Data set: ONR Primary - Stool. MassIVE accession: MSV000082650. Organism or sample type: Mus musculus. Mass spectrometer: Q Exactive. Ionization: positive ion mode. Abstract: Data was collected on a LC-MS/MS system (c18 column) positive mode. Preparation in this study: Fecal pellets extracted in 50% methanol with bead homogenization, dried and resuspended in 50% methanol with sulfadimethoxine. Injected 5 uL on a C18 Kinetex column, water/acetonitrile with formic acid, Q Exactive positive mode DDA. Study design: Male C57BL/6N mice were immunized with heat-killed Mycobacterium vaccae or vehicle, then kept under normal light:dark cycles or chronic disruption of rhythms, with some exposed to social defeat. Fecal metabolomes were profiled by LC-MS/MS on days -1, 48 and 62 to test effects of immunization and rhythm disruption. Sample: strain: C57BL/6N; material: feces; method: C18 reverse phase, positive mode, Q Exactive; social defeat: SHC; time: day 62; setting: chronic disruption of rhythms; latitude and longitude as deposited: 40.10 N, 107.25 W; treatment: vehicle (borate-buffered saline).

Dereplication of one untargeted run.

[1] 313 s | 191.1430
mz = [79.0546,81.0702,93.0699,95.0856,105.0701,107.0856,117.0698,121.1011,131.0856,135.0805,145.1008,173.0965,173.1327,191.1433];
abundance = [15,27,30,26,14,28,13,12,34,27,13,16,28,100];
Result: Ion formula C13H19O+; adduct and structure open.
Peak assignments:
79.0546 C6H7+ (loss of C7H12O)
81.0702 C6H9+ (loss of C7H10O)
93.0699 C7H9+ (loss of C6H10O)
95.0856 C7H11+ (loss of C6H8O)
105.0701 C8H9+ (loss of C5H10O)
107.0856 C8H11+ (loss of C5H8O)
117.0698 C9H9+ (loss of C4H10O)
121.1011 C9H13+ (loss of C4H6O)
131.0856 C10H11+ (loss of C3H8O)
135.0805 C9H11O+ (loss of C4H8)
145.1008 C11H13+ (loss of C2H6O)
173.1327 C13H17+ (loss of H2O)
191.1433 C13H19O+ precursor

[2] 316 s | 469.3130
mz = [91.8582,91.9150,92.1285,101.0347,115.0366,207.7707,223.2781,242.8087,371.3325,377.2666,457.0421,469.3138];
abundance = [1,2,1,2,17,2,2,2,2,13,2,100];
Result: No annotation.

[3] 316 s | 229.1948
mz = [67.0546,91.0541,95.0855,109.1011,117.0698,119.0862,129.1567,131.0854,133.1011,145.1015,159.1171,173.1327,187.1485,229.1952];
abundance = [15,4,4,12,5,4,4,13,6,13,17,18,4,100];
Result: Ion formula C17H25+; adduct and structure open.
Peak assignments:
67.0546 C5H7+ (loss of C12H18)
91.0541 C7H7+ (loss of C10H18)
95.0855 C7H11+ (loss of C10H14)
109.1011 C8H13+ (loss of C9H12)
117.0698 C9H9+ (loss of C8H16)
119.0862 C9H11+ (loss of C8H14)
131.0854 C10H11+ (loss of C7H14)
133.1011 C10H13+ (loss of C7H12)
145.1015 C11H13+ (loss of C6H12)
159.1171 C12H15+ (loss of C5H10)
173.1327 C13H17+ (loss of C4H8)
187.1485 C14H19+ (loss of C3H6)
229.1952 C17H25+ precursor

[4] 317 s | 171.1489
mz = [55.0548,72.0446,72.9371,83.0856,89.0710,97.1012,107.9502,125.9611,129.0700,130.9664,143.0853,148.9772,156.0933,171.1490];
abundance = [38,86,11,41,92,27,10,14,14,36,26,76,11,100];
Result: Ion C9H19N2O+, likely [M+H]+ of C9H18N2O; structure open.
Structure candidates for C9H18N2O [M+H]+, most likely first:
3-Cyclohexyl-1,1-dimethylurea, CN(C)C(=O)NC1CCCCC1: 0.22
something else: 0.78
Peak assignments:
55.0548 C4H7+ (loss of C5H12N2O)
72.0446 C3H6NO+ (loss of C6H13N)
83.0856 C6H11+ (loss of C3H8N2O)
89.0710 C3H9N2O+ (loss of C6H10)
97.1012 C7H13+ (loss of C2H6N2O)
171.1490 C9H19N2O+ precursor

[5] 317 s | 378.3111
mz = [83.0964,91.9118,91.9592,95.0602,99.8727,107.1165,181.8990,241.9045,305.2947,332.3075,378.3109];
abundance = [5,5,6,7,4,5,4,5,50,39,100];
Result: Ion formula C22H40N3O2+; adduct and structure open. Likely class: Carboxylic acids and derivatives.
Structure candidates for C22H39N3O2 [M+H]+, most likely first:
CCCCCCC=CCCCCCCCCNC(Cc1cnc[nH]1)C(=O)O (in silico): 0.08
CCCCCCCCCCCCCCCC1NC(C(=O)O)Cc2[nH]cnc21 (in silico): 0.07
something else: 0.85
Peak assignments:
95.0602 C5H7N2+
305.2947 C20H37N2+ (loss of C2H3NO2)
378.3109 C22H40N3O2+ precursor

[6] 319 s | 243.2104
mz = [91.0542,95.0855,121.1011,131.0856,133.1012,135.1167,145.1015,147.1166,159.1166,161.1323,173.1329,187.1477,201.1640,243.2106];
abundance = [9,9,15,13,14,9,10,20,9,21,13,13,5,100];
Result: Ion formula C18H27+; adduct and structure open.
Peak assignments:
91.0542 C7H7+ (loss of C11H20)
95.0855 C7H11+ (loss of C11H16)
121.1011 C9H13+ (loss of C9H14)
131.0856 C10H11+ (loss of C8H16)
133.1012 C10H13+ (loss of C8H14)
135.1167 C10H15+ (loss of C8H12)
145.1015 C11H13+ (loss of C7H14)
147.1166 C11H15+ (loss of C7H12)
159.1166 C12H15+ (loss of C6H12)
161.1323 C12H17+ (loss of C6H10)
173.1329 C13H17+ (loss of C5H10)
187.1477 C14H19+ (loss of C4H8)
201.1640 C15H21+ (loss of C3H6)
243.2106 C18H27+ precursor

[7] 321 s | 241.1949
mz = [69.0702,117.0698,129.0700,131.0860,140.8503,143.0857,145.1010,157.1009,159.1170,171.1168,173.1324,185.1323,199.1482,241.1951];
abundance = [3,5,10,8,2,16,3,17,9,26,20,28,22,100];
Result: Ion formula C18H25+; adduct and structure open.
Peak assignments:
69.0702 C5H9+ (loss of C13H16)
117.0698 C9H9+ (loss of C9H16)
129.0700 C10H9+ (loss of C8H16)
131.0860 C10H11+ (loss of C8H14)
143.0857 C11H11+ (loss of C7H14)
145.1010 C11H13+ (loss of C7H12)
157.1009 C12H13+ (loss of C6H12)
159.1170 C12H15+ (loss of C6H10)
171.1168 C13H15+ (loss of C5H10)
173.1324 C13H17+ (loss of C5H8)
185.1323 C14H17+ (loss of C4H8)
199.1482 C15H19+ (loss of C3H6)
241.1951 C18H25+ precursor

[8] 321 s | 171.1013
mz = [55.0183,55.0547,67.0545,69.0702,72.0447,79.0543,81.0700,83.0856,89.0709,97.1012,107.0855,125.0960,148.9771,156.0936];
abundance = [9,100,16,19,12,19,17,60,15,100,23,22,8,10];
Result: Ion formula C9H15O3+; adduct and structure open. Likely class: Lactones.
Peak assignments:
55.0183 C3H3O+ (loss of C6H12O2)
55.0547 C4H7+ (loss of C5H8O3)
67.0545 C5H7+ (loss of C4H8O3)
69.0702 C5H9+ (loss of C4H6O3)
79.0543 C6H7+ (loss of C3H8O3)
81.0700 C6H9+ (loss of C3H6O3)
83.0856 C6H11+ (loss of C3H4O3)
97.1012 C7H13+ (loss of C2H2O3)
107.0855 C8H11+ (loss of CH2O2 + H2O)
125.0960 C8H13O+ (loss of CH2O2)

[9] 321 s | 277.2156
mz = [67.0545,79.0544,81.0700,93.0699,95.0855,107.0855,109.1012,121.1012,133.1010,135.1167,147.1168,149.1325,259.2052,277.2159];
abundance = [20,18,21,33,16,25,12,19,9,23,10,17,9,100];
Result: Ion formula C18H29O2+; adduct and structure open.
Peak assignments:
67.0545 C5H7+
79.0544 C6H7+ (loss of C12H22O2)
81.0700 C6H9+ (loss of C12H20O2)
93.0699 C7H9+ (loss of C11H20O2)
95.0855 C7H11+ (loss of C11H18O2)
107.0855 C8H11+ (loss of C10H18O2)
109.1012 C8H13+ (loss of C10H16O2)
121.1012 C9H13+ (loss of C9H16O2)
133.1010 C10H13+ (loss of C8H16O2)
135.1167 C10H15+ (loss of C8H14O2)
147.1168 C11H15+ (loss of C7H14O2)
149.1325 C11H17+ (loss of C7H12O2)
259.2052 C18H27O+ (loss of H2O)
277.2159 C18H29O2+ precursor

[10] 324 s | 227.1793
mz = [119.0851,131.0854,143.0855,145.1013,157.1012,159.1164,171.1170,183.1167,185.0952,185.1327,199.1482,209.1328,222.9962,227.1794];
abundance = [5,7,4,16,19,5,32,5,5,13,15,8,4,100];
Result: Ion formula C17H23+; adduct and structure open.
Peak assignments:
119.0851 C9H11+ (loss of C8H12)
131.0854 C10H11+ (loss of C7H12)
143.0855 C11H11+ (loss of C6H12)
145.1013 C11H13+ (loss of C6H10)
157.1012 C12H13+ (loss of C5H10)
159.1164 C12H15+ (loss of C5H8)
171.1170 C13H15+ (loss of C4H8)
183.1167 C14H15+ (loss of C3H8)
185.1327 C14H17+ (loss of C3H6)
199.1482 C15H19+ (loss of C2H4)
227.1794 C17H23+ precursor

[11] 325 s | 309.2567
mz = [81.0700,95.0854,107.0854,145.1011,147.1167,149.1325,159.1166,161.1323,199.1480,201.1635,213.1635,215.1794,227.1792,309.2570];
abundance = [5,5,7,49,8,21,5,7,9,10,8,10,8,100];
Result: Ion formula C23H33+; adduct and structure open. Possibly formed in the source.
Peak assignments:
81.0700 C6H9+
95.0854 C7H11+
107.0854 C8H11+
145.1011 C11H13+ (loss of C12H20)
147.1167 C11H15+ (loss of C12H18)
149.1325 C11H17+ (loss of C12H16)
159.1166 C12H15+ (loss of C11H18)
161.1323 C12H17+ (loss of C11H16)
199.1480 C15H19+ (loss of C8H14)
201.1635 C15H21+ (loss of C8H12)
213.1635 C16H21+ (loss of C7H12)
215.1794 C16H23+ (loss of C7H10)
227.1792 C17H23+ (loss of C6H10)
309.2570 C23H33+ precursor

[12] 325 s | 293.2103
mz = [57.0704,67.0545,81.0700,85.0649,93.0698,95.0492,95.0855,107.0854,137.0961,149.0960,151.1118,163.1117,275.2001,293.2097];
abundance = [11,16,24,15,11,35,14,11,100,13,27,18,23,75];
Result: Ion formula C18H29O3+; adduct and structure open.
Peak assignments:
57.0704 C4H9+
67.0545 C5H7+
81.0700 C6H9+
85.0649 C5H9O+
93.0698 C7H9+
95.0492 C6H7O+ (loss of C12H22O2)
95.0855 C7H11+ (loss of C11H18O3)
107.0854 C8H11+ (loss of C10H18O3)
137.0961 C9H13O+ (loss of C9H16O2)
149.0960 C10H13O+ (loss of C8H16O2)
151.1118 C10H15O+ (loss of C8H14O2)
163.1117 C11H15O+ (loss of C7H14O2)
275.2001 C18H27O2+ (loss of H2O)
293.2097 C18H29O3+ precursor

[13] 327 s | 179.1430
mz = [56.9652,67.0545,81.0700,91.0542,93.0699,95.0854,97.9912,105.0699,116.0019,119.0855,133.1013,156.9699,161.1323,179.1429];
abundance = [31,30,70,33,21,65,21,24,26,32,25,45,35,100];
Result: Ion formula C12H19O+; adduct and structure open.
Peak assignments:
67.0545 C5H7+ (loss of C7H12O)
81.0700 C6H9+ (loss of C6H10O)
91.0542 C7H7+ (loss of C5H12O)
93.0699 C7H9+ (loss of C5H10O)
95.0854 C7H11+ (loss of C5H8O)
105.0699 C8H9+ (loss of C4H10O)
119.0855 C9H11+ (loss of C3H8O)
133.1013 C10H13+ (loss of C2H6O)
161.1323 C12H17+ (loss of H2O)
179.1429 C12H19O+ precursor

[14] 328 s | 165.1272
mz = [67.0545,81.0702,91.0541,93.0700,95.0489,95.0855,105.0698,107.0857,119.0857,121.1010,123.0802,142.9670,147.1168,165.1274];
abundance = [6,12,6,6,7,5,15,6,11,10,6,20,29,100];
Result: Ion formula C11H17O+; adduct and structure open.
Peak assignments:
67.0545 C5H7+ (loss of C6H10O)
81.0702 C6H9+ (loss of C5H8O)
91.0541 C7H7+ (loss of C4H10O)
93.0700 C7H9+ (loss of C4H8O)
95.0489 C6H7O+ (loss of C5H10)
95.0855 C7H11+ (loss of C4H6O)
105.0698 C8H9+ (loss of C3H8O)
107.0857 C8H11+ (loss of C3H6O)
119.0857 C9H11+ (loss of C2H6O)
121.1010 C9H13+ (loss of C2H4O)
123.0802 C8H11O+ (loss of C3H6)
147.1168 C11H15+ (loss of H2O)
165.1274 C11H17O+ precursor

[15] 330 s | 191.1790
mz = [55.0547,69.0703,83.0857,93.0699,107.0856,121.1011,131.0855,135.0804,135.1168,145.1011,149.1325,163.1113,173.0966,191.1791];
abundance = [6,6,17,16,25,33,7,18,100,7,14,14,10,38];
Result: Ion formula C14H23+; adduct and structure open.
Structure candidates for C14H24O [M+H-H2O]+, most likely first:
C=C(C)CC1(O)C2(C)CCC(C2)C1(C)C: 0.08
2-methyl-4-(2,6,6-trimethylcyclohexen-1-yl)but-3-en-2-ol, CC1=C(C=CC(C)(C)O)C(C)(C)CCC1: 0.06
3,7-dimethyldodeca-1,6,10-trien-3-ol, C=CC(C)(O)CCC=C(C)CCC=CC: 0.03
something else: 0.83
Peak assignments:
55.0547 C4H7+ (loss of C10H16)
69.0703 C5H9+ (loss of C9H14)
83.0857 C6H11+ (loss of C8H12)
93.0699 C7H9+ (loss of C7H14)
107.0856 C8H11+ (loss of C6H12)
121.1011 C9H13+ (loss of C5H10)
135.1168 C10H15+ (loss of C4H8)
149.1325 C11H17+ (loss of C3H6)
191.1791 C14H23+ precursor

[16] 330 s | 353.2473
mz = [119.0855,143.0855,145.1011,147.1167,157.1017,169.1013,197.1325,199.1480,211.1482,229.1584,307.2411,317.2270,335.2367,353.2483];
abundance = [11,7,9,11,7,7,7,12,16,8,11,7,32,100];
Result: Ion formula C24H33O2+; adduct and structure open. Likely class: Steroids and steroid derivatives.
Peak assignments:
119.0855 C9H11+
143.0855 C11H11+
145.1011 C11H13+
147.1167 C11H15+
157.1017 C12H13+ (loss of C12H20O2)
169.1013 C13H13+ (loss of C11H20O2)
197.1325 C15H17+ (loss of C9H16O2)
199.1480 C15H19+ (loss of C9H14O2)
211.1482 C16H19+ (loss of C8H14O2)
229.1584 C16H21O+ (loss of C8H12O)
307.2411 C23H31+ (loss of CH2O2)
317.2270 C24H29+ (loss of 2 H2O)
335.2367 C24H31O+ (loss of H2O)
353.2483 C24H33O2+ precursor

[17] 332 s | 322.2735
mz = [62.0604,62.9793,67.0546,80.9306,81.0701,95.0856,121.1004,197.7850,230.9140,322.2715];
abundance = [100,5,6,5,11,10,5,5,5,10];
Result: Ion C20H36NO2+, likely [M+H]+ of C20H35NO2; structure open. Likely class: Organonitrogen compounds.
Peak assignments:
62.0604 C2H8NO+
67.0546 C5H7+
81.0701 C6H9+
95.0856 C7H11+
121.1004 C9H13+
322.2715 C20H36NO2+ precursor

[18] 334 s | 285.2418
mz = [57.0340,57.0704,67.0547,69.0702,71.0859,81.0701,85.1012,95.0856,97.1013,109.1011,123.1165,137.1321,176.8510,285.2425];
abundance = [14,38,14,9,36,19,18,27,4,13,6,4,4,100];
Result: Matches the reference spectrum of MG 14:0: C17H34O4, ion [M+H-H2O]+. Belongs to monoacylglycerol.
Peak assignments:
57.0340 C3H5O+
57.0704 C4H9+
67.0547 C5H7+
69.0702 C5H9+
71.0859 C5H11+
81.0701 C6H9+
85.1012 C6H13+
95.0856 C7H11+ (loss of C10H22O3)
97.1013 C7H13+ (loss of C10H20O3)
109.1011 C8H13+ (loss of C9H20O3)
123.1165 C9H15+ (loss of C8H18O3)
137.1321 C10H17+ (loss of C7H16O3)
285.2425 C17H33O3+ precursor

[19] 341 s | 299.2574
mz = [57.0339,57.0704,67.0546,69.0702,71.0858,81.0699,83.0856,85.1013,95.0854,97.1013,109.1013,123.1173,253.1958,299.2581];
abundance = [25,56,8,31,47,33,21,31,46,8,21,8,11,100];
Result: Ion formula C18H35O3+; adduct and structure open. Likely class: Glycerolipids.
Peak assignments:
57.0339 C3H5O+
57.0704 C4H9+
67.0546 C5H7+
69.0702 C5H9+
71.0858 C5H11+
81.0699 C6H9+
83.0856 C6H11+
85.1013 C6H13+
95.0854 C7H11+
97.1013 C7H13+
109.1013 C8H13+ (loss of C10H22O3)
123.1173 C9H15+ (loss of C9H20O3)
299.2581 C18H35O3+ precursor

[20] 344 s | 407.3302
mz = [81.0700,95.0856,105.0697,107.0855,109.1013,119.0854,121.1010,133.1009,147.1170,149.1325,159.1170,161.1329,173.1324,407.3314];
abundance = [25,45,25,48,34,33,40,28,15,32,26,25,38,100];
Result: Ion formula C29H43O+; adduct and structure open.
Peak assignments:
81.0700 C6H9+
95.0856 C7H11+
105.0697 C8H9+
107.0855 C8H11+
109.1013 C8H13+
119.0854 C9H11+
121.1010 C9H13+
133.1009 C10H13+
147.1170 C11H15+
149.1325 C11H17+
159.1170 C12H15+
161.1329 C12H17+
173.1324 C13H17+
407.3314 C29H43O+ precursor

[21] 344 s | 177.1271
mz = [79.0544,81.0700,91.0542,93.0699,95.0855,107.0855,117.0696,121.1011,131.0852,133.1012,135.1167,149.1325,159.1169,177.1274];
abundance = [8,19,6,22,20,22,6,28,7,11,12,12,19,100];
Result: Ion formula C12H17O+; adduct and structure open.
Peak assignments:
79.0544 C6H7+ (loss of C6H10O)
81.0700 C6H9+ (loss of C6H8O)
91.0542 C7H7+ (loss of C5H10O)
93.0699 C7H9+ (loss of C5H8O)
95.0855 C7H11+ (loss of C5H6O)
107.0855 C8H11+ (loss of C4H6O)
117.0696 C9H9+ (loss of C3H8O)
121.1011 C9H13+ (loss of C3H4O)
131.0852 C10H11+ (loss of C2H6O)
133.1012 C10H13+ (loss of C2H4O)
135.1167 C10H15+ (loss of C2H2O)
149.1325 C11H17+ (loss of CO)
159.1169 C12H15+ (loss of H2O)
177.1274 C12H17O+ precursor

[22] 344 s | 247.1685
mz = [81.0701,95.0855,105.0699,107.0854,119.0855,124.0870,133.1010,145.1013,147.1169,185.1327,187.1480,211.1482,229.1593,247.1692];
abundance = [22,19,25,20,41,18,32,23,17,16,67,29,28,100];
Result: Ion formula C16H23O2+; adduct and structure open. Possibly formed in the source.
Peak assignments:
81.0701 C6H9+ (loss of C10H14O2)
95.0855 C7H11+ (loss of C9H12O2)
105.0699 C8H9+ (loss of C8H14O2)
107.0854 C8H11+ (loss of C8H12O2)
119.0855 C9H11+ (loss of C7H12O2)
133.1010 C10H13+ (loss of C6H10O2)
145.1013 C11H13+ (loss of C5H10O2)
147.1169 C11H15+ (loss of C5H8O2)
185.1327 C14H17+ (loss of C2H6O2)
187.1480 C14H19+ (loss of C2H4O2)
211.1482 C16H19+ (loss of 2 H2O)
229.1593 C16H21O+ (loss of H2O)
247.1692 C16H23O2+ precursor

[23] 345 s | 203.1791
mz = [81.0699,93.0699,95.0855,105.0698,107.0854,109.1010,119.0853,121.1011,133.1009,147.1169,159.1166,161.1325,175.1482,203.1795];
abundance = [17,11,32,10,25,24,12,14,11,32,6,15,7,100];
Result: Ion formula C15H23+; adduct and structure open.
Peak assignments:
81.0699 C6H9+ (loss of C9H14)
93.0699 C7H9+ (loss of C8H14)
95.0855 C7H11+ (loss of C8H12)
105.0698 C8H9+ (loss of C7H14)
107.0854 C8H11+ (loss of C7H12)
109.1010 C8H13+ (loss of C7H10)
119.0853 C9H11+ (loss of C6H12)
121.1011 C9H13+ (loss of C6H10)
133.1009 C10H13+ (loss of C5H10)
147.1169 C11H15+ (loss of C4H8)
159.1166 C12H15+ (loss of C3H8)
161.1325 C12H17+ (loss of C3H6)
175.1482 C13H19+ (loss of C2H4)
203.1795 C15H23+ precursor

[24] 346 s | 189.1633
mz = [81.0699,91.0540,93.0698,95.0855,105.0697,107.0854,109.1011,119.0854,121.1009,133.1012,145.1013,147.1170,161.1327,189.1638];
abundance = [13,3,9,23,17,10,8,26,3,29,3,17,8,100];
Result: Ion formula C14H21+; adduct and structure open.
Peak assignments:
81.0699 C6H9+ (loss of C8H12)
91.0540 C7H7+ (loss of C7H14)
93.0698 C7H9+ (loss of C7H12)
95.0855 C7H11+ (loss of C7H10)
105.0697 C8H9+ (loss of C6H12)
107.0854 C8H11+ (loss of C6H10)
109.1011 C8H13+ (loss of C6H8)
119.0854 C9H11+ (loss of C5H10)
121.1009 C9H13+ (loss of C5H8)
133.1012 C10H13+ (loss of C4H8)
145.1013 C11H13+ (loss of C3H8)
147.1170 C11H15+ (loss of C3H6)
161.1327 C12H17+ (loss of C2H4)
189.1638 C14H21+ precursor

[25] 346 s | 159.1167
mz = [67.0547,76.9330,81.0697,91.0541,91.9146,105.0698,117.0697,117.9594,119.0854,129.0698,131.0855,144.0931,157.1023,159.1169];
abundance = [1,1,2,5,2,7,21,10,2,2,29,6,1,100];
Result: Ion formula C12H15+; adduct and structure open. May be an in-source fragment of 20.
Peak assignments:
67.0547 C5H7+ (loss of C7H8)
81.0697 C6H9+ (loss of C6H6)
91.0541 C7H7+ (loss of C5H8)
105.0698 C8H9+ (loss of C4H6)
117.0697 C9H9+ (loss of C3H6)
119.0854 C9H11+ (loss of C3H4)
129.0698 C10H9+ (loss of C2H6)
131.0855 C10H11+ (loss of C2H4)
144.0931 C11H12+•
159.1169 C12H15+ precursor

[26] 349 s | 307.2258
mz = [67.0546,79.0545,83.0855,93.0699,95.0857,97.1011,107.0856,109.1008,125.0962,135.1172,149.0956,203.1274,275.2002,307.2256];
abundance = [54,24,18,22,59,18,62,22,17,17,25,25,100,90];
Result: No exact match. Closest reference: FA 18:2;O3 ([M+H-2H2O]+ 293.2111), shifted by +14.0157 (+CH2). (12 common, 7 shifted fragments) That gives C19H31O3+. The formula is firmer than the structure.
Peak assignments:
67.0546 C5H7+
79.0545 C6H7+
83.0855 C6H11+
93.0699 C7H9+
95.0857 C7H11+
97.1011 C7H13+
107.0856 C8H11+
109.1008 C8H13+ (loss of C11H18O3)
125.0962 C8H13O+ (loss of C11H18O2)
135.1172 C10H15+ (loss of C9H16O3)
149.0956 C10H13O+ (loss of C9H18O2)
275.2002 C18H27O2+ (loss of CH4O)
307.2256 C19H31O3+ precursor

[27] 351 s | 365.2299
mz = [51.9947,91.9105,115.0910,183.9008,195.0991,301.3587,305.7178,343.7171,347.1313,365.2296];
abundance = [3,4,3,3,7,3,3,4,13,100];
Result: No annotation.

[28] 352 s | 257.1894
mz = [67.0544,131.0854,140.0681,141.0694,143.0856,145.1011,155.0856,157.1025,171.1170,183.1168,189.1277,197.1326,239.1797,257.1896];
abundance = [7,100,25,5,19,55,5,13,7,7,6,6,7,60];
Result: Ion formula C18H25O+; adduct and structure open.
Peak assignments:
67.0544 C5H7+ (loss of C13H18O)
131.0854 C10H11+ (loss of C8H14O)
143.0856 C11H11+ (loss of C7H14O)
145.1011 C11H13+ (loss of C7H12O)
155.0856 C12H11+ (loss of C6H14O)
171.1170 C13H15+ (loss of C5H10O)
183.1168 C14H15+ (loss of C4H10O)
189.1277 C13H17O+ (loss of C5H8)
197.1326 C15H17+ (loss of C3H8O)
239.1797 C18H23+ (loss of H2O)
257.1896 C18H25O+ precursor

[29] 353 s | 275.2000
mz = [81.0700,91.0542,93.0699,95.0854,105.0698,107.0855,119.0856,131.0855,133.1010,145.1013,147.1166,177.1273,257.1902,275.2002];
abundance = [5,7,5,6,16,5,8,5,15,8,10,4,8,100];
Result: Ion formula C18H27O2+; adduct and structure open. Likely class: Fatty Acyls. May be an in-source fragment of 26.
Peak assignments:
81.0700 C6H9+ (loss of C12H18O2)
91.0542 C7H7+ (loss of C11H20O2)
93.0699 C7H9+ (loss of C11H18O2)
95.0854 C7H11+ (loss of C11H16O2)
105.0698 C8H9+ (loss of C10H18O2)
107.0855 C8H11+ (loss of C10H16O2)
119.0856 C9H11+ (loss of C9H16O2)
131.0855 C10H11+ (loss of C8H16O2)
133.1010 C10H13+ (loss of C8H14O2)
145.1013 C11H13+ (loss of C7H14O2)
147.1166 C11H15+ (loss of C7H12O2)
177.1273 C12H17O+ (loss of C6H10O)
257.1902 C18H25O+ (loss of H2O)
275.2002 C18H27O2+ precursor

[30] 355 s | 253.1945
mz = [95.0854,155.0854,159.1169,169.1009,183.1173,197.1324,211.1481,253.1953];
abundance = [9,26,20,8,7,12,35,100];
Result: Ion formula C19H25+; adduct and structure open.
Peak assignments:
95.0854 C7H11+ (loss of C12H14)
155.0854 C12H11+ (loss of C7H14)
159.1169 C12H15+ (loss of C7H10)
169.1009 C13H13+ (loss of C6H12)
183.1173 C14H15+ (loss of C5H10)
197.1324 C15H17+ (loss of C4H8)
211.1481 C16H19+ (loss of C3H6)
253.1953 C19H25+ precursor

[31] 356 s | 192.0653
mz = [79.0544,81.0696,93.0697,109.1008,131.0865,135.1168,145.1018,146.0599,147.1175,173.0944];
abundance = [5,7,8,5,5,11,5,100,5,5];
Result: Ion C10H10NO3+, likely [M+H]+ of C10H9NO3; structure open.
Structure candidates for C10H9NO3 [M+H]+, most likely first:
5-hydroxyindole-3-acetic acid, O=C(O)Cc1c[nH]c2ccc(O)cc12: 0.15
something else: 0.85
Peak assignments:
79.0544 C6H7+ (loss of C4H3NO3)
93.0697 C7H9+ (loss of C3HNO3)
146.0599 C9H8NO+ (loss of CH2O2)

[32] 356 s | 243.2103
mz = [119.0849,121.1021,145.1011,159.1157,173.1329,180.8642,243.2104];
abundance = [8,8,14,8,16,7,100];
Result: Ion formula C18H27+; adduct and structure open.
Peak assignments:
119.0849 C9H11+ (loss of C9H16)
121.1021 C9H13+ (loss of C9H14)
145.1011 C11H13+ (loss of C7H14)
173.1329 C13H17+ (loss of C5H10)
243.2104 C18H27+ precursor

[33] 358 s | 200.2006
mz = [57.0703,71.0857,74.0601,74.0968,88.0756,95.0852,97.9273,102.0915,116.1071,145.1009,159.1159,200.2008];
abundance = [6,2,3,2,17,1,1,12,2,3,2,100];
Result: Ion formula C12H26NO+; adduct and structure open. Likely class: Fatty Acyls.
Peak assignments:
57.0703 C4H9+ (loss of C8H17NO)
71.0857 C5H11+ (loss of C7H15NO)
74.0601 C3H8NO+ (loss of C9H18)
74.0968 C4H12N+ (loss of C8H14O)
88.0756 C4H10NO+ (loss of C8H16)
95.0852 C7H11+ (loss of C5H15NO)
102.0915 C5H12NO+ (loss of C7H14)
116.1071 C6H14NO+ (loss of C6H12)
200.2008 C12H26NO+ precursor
